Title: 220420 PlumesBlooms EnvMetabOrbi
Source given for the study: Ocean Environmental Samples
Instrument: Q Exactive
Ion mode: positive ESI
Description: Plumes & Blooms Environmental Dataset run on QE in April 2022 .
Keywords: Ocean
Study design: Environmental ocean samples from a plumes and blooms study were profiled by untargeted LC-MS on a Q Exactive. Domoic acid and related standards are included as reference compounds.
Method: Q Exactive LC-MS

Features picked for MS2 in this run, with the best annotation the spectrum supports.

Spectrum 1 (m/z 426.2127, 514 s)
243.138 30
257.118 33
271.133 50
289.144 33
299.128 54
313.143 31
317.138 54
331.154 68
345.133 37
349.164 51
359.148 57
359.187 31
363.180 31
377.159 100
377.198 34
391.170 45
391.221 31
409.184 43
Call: Main product ions: 377.159 C20H25O7+, 359.148 C20H23O6+, 349.164 C19H25O6+, 331.154 C19H23O5+, 317.138 C18H21O5+, 299.128 C18H19O4+. Likely formula C21H28O8 ([M+NH4]+, ion C21H32NO8+). Confidence 0.97.

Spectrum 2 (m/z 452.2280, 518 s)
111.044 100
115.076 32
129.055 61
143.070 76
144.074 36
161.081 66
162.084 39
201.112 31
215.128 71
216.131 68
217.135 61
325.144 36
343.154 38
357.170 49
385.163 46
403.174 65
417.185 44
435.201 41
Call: Fragments: 143.070 C7H11O3+, 111.044 C6H7O2+. Likely formula C23H30O8 ([M+NH4]+, ion C23H34NO8+). Confidence 0.98.

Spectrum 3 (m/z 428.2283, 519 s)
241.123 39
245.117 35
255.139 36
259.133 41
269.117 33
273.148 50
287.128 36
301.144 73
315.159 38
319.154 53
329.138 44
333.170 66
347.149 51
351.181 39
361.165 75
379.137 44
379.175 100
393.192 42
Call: Assigned ions: 379.175 C20H27O7+, 361.165 C20H25O6+. Likely formula C21H30O8 ([M+NH4]+, ion C21H34NO8+). Confidence 0.95.

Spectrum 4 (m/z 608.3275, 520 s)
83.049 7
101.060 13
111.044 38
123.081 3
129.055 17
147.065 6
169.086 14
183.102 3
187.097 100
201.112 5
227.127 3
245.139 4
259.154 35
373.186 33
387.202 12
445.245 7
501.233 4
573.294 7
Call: Assigned ions: 259.154 C13H23O5+, 187.097 C9H15O4+, 111.044 C6H7O2+. Likely formula C28H46O13 ([M+NH4]+, ion C28H50NO13+). Confidence 0.97.

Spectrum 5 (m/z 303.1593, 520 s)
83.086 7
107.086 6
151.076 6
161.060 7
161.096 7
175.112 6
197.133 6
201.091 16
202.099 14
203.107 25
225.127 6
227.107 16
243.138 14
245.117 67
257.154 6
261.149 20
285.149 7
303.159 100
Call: Main product ions: 245.117 C15H17O3+, 203.107 C13H15O2+. The ion is C18H23O4+. Confidence 1.00.

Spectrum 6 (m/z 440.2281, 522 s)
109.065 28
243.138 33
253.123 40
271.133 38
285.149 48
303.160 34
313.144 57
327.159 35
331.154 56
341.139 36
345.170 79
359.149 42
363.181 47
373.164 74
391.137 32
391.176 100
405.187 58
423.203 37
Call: Main product ions: 391.176 C21H27O7+, 373.164 C21H25O6+, 345.170 C20H25O5+, 313.144 C19H21O4+. Likely formula C22H30O8 ([M+NH4]+, ion C22H34NO8+). Confidence 0.94.

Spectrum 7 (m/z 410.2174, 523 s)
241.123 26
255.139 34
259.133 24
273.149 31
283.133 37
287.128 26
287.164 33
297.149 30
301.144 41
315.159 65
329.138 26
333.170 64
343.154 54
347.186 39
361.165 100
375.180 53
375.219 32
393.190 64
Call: Fragments: 361.165 C20H25O6+, 333.170 C19H25O5+, 315.159 C19H23O4+. Likely formula C21H28O7 ([M+NH4]+, ion C21H32NO7+). Confidence 0.98.

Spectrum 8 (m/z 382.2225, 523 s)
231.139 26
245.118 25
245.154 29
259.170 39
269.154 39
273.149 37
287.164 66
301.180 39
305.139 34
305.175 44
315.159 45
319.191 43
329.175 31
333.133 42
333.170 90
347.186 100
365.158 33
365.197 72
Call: Peaks explained: 365.197 C20H29O6+, 347.186 C20H27O5+, 333.170 C19H25O5+, 315.159 C19H23O4+, 305.175 C18H25O4+, 287.164 C18H23O3+. Likely formula C20H28O6 ([M+NH4]+, ion C20H32NO6+). Confidence 0.98.

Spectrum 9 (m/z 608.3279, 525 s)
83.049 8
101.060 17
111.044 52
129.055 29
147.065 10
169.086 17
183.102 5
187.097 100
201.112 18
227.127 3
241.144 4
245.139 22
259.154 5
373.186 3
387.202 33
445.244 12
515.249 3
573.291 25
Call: Fragment formulas: 573.291 C28H45O12+, 387.202 C19H31O8+, 245.139 C12H21O5+, 187.097 C9H15O4+, 129.055 C6H9O3+, 111.044 C6H7O2+. Likely formula C28H46O13 ([M+NH4]+, ion C28H50NO13+). Confidence 0.95.

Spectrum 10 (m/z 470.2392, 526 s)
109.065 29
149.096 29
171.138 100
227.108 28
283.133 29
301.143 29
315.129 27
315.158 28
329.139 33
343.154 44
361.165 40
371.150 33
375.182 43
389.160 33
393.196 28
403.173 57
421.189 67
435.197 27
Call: Peaks explained: 375.182 C21H27O6+, 361.165 C20H25O6+, 343.154 C20H23O5+, 171.138 C10H19O2+. Likely formula C23H32O9 ([M+NH4]+, ion C23H36NO9+). Confidence 0.90.

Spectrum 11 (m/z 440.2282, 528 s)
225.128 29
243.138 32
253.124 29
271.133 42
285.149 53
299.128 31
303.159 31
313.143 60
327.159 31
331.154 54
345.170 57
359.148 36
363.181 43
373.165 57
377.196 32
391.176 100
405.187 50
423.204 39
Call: Fragment formulas: 391.176 C21H27O7+, 373.165 C21H25O6+, 363.181 C20H27O6+, 345.170 C20H25O5+, 331.154 C19H23O5+, 313.143 C19H21O4+. Likely formula C22H30O8 ([M+NH4]+, ion C22H34NO8+). Confidence 0.97.

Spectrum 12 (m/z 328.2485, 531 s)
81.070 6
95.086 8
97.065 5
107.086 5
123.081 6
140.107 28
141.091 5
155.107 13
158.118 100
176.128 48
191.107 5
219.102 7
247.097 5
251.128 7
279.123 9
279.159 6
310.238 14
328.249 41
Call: Assigned ions: 310.238 C18H32NO3+, 176.128 C8H18NO3+, 158.118 C8H16NO2+, 140.107 C8H14NO+. The ion is C18H34NO4+. Confidence 1.00.
